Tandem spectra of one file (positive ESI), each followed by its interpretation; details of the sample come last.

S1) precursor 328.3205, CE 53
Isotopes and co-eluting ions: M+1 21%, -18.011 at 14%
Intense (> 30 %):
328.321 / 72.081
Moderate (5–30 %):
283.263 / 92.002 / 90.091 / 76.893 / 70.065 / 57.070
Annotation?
C20H42NO2+; most likely C20H41NO2 as [M+H]+. No structure assigned. Likely class: Fatty Acyls. RT = 1199 s.
Structure candidates for C20H41NO2 [M+H]+, most likely first: 0.16 2-(dimethylamino)ethyl hexadecanoate, CCCCCCCCCCCCCCCC(=O)OCCN(C)C; 0.09 1-(dimethylamino)ethyl hexadecanoate, CCCCCCCCCCCCCCCC(=O)OC(C)N(C)C; 0.75 other

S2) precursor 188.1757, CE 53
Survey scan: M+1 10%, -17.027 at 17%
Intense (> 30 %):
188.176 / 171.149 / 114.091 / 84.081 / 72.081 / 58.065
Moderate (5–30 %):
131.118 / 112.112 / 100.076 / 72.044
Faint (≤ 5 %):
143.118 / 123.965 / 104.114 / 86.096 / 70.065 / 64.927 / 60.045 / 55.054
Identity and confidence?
Putatively N8-Acetylspermidine (C9H21N3O, [M+H]+): CC(O)=NCCCCNCCCN. Class: Organic acids and derivatives / Carboximidic acids and derivatives. RT = 1205 s

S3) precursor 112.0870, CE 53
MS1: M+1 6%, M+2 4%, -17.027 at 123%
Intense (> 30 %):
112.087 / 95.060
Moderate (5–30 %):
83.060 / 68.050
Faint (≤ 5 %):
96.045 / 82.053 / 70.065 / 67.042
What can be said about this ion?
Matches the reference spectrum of Histamine. Formula C5H9N3, ion [M+H]+, structure NCCc1c[nH]cn1. Isomers are not excluded. Belongs to Organic nitrogen compounds / Organonitrogen compounds. RT = 1211 s

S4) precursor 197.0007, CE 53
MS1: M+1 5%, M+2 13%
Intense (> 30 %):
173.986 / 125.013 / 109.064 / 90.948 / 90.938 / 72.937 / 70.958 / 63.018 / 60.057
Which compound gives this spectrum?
Not annotated. RT = 1215 s

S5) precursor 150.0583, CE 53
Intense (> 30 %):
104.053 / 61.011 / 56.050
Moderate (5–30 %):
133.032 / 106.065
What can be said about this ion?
No confident match or formula. RT = 1218 s

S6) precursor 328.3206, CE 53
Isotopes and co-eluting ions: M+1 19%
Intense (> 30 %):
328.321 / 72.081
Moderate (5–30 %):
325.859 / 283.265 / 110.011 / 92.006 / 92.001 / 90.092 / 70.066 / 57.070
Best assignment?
C20H42NO2+; most likely C20H41NO2 as [M+H]+. No structure assigned. Likely class: Fatty Acyls. RT = 1238 s.
Structure candidates for C20H41NO2 [M+H]+, most likely first: 0.16 2-(dimethylamino)ethyl hexadecanoate, CCCCCCCCCCCCCCCC(=O)OCCN(C)C; 0.09 1-(dimethylamino)ethyl hexadecanoate, CCCCCCCCCCCCCCCC(=O)OC(C)N(C)C; 0.75 other

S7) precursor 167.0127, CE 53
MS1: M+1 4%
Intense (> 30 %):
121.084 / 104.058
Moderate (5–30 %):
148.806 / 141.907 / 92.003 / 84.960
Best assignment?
No confident match or formula. RT = 1308 s

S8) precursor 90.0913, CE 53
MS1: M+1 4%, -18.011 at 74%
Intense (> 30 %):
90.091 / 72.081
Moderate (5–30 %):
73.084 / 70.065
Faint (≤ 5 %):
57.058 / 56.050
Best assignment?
The ion is C4H12NO+. Likely class: Organonitrogen compounds. RT = 1311 s

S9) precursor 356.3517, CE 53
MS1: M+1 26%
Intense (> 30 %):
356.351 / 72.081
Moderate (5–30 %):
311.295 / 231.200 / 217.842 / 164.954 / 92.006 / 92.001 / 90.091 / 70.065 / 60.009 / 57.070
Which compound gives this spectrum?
C22H46NO2+; most likely C22H45NO2 as [M+H]+. No structure assigned. Likely class: Fatty Acyls. RT = 1350 s.
Structure candidates for C22H45NO2 [M+H]+, most likely first: 0.28 2-(dimethylamino)ethyl octadecanoate, CCCCCCCCCCCCCCCCCC(=O)OCCN(C)C; 0.04 1-(dimethylamino)ethyl octadecanoate, CCCCCCCCCCCCCCCCCC(=O)OC(C)N(C)C; 0.68 other

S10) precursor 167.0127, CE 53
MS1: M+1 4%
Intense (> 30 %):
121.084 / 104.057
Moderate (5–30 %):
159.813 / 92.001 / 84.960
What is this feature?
No annotation. RT = 1353 s

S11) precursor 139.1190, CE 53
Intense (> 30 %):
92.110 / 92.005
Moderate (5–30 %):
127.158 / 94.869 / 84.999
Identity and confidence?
Unassigned. RT = 1369 s

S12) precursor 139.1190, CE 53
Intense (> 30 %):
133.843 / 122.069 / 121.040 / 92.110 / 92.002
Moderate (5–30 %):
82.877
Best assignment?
Unassigned. RT = 1460 s

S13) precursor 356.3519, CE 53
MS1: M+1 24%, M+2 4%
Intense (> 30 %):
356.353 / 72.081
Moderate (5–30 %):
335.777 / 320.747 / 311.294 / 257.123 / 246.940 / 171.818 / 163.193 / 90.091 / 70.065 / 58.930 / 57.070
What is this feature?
C22H46NO2+; most likely C22H45NO2 as [M+H]+. No structure assigned. Likely class: Fatty Acyls. RT = 1460 s.
Structure candidates for C22H45NO2 [M+H]+, most likely first: 0.28 2-(dimethylamino)ethyl octadecanoate, CCCCCCCCCCCCCCCCCC(=O)OCCN(C)C; 0.04 1-(dimethylamino)ethyl octadecanoate, CCCCCCCCCCCCCCCCCC(=O)OC(C)N(C)C; 0.68 other

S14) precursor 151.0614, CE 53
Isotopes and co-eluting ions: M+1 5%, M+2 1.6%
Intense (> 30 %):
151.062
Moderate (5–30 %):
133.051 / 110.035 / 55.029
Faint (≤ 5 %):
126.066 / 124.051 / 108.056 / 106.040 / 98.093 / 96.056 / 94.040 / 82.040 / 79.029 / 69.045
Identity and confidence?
Level 3: related to the [M+H]+ ion of 3-methyladenine, Cn1cnc(N)c2ncnc1-2, with +O -HN (+0.9840 Da). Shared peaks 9, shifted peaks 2. So [M+H]+ of C6H6N4O. Treat the relationship as a lead only. RT = 1478 s

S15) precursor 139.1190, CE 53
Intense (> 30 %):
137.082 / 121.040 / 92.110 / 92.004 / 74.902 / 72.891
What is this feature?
Unknown. RT = 1482 s

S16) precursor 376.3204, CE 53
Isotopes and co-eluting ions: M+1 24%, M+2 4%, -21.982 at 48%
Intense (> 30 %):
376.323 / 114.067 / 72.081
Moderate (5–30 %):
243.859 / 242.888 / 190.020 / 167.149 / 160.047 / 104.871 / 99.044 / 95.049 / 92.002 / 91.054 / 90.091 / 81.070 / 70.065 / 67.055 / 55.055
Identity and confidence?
C24H42NO2+; most likely C24H41NO2 as [M+H]+. No structure assigned. Likely class: Fatty Acyls. RT = 1485 s.
Structure candidates for C24H41NO2 [M+H]+, most likely first: 0.46 CCCCCC=CCC=CCC=CCC=CCCCC(=O)OCCN(C)C; 0.09 CCCCCCC#CC1CCCC1CC=CCCCC(=O)OCCN(C)C; 0.08 N-(4-hydroxybutyl)icosa-5,8,11,14-tetraenamide, CCCCCC=CCC=CCC=CCC=CCCCC(=O)NCCCCO; 0.37 other

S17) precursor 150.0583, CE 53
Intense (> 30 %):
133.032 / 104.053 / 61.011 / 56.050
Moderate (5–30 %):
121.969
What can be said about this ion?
Unknown. RT = 1488 s

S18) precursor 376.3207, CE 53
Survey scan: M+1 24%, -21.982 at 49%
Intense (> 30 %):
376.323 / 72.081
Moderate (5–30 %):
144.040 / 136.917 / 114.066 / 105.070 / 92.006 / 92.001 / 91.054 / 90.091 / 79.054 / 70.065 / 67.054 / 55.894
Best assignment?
C24H42NO2+; most likely C24H41NO2 as [M+H]+. No structure assigned. Likely class: Fatty Acyls. RT = 1508 s.
Structure candidates for C24H41NO2 [M+H]+, most likely first: 0.46 CCCCCC=CCC=CCC=CCC=CCCCC(=O)OCCN(C)C; 0.09 CCCCCCC#CC1CCCC1CC=CCCCC(=O)OCCN(C)C; 0.08 N-(4-hydroxybutyl)icosa-5,8,11,14-tetraenamide, CCCCCC=CCC=CCC=CCC=CCCCC(=O)NCCCCO; 0.37 other

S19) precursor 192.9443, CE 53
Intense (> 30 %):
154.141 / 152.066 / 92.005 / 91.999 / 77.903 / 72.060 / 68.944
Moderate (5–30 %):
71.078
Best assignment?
No confident match or formula. RT = 1511 s

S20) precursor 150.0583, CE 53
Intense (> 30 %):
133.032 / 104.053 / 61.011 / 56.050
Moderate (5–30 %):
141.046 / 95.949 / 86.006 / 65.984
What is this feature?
Unknown. RT = 1533 s

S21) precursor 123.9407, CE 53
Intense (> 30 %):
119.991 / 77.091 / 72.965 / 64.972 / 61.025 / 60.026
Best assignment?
No annotation. RT = 1549 s

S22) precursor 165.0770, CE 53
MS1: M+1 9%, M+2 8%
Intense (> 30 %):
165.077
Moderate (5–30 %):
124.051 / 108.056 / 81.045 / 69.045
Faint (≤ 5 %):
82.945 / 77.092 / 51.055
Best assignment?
The ion is C7H9N4O+. RT = 1565 s

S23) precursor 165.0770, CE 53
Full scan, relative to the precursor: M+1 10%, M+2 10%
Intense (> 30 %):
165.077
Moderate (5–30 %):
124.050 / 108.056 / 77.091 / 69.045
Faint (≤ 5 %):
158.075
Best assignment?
The ion is C7H9N4O+. Likely class: Imidazopyrimidines. RT = 1587 s

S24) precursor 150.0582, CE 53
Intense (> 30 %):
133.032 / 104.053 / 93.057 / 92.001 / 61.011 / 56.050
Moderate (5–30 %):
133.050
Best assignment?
Not annotated. RT = 1600 s

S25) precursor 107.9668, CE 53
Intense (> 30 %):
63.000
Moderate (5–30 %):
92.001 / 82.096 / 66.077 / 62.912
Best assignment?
No confident match or formula. RT = 1610 s

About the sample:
Sample origin: Mus musculus
Acquired on: Thermo Q Exactive Orbitrap
Preparation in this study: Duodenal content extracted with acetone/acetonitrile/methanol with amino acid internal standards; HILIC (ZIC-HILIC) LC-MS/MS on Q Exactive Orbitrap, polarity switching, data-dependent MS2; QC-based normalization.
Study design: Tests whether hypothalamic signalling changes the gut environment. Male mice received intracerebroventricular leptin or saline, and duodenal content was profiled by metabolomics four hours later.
Material: duodenum intestinal content
Time: 4 h after injection
Treatment: vehicle (saline)
Sample: sample source: Intestinal content
Dataset: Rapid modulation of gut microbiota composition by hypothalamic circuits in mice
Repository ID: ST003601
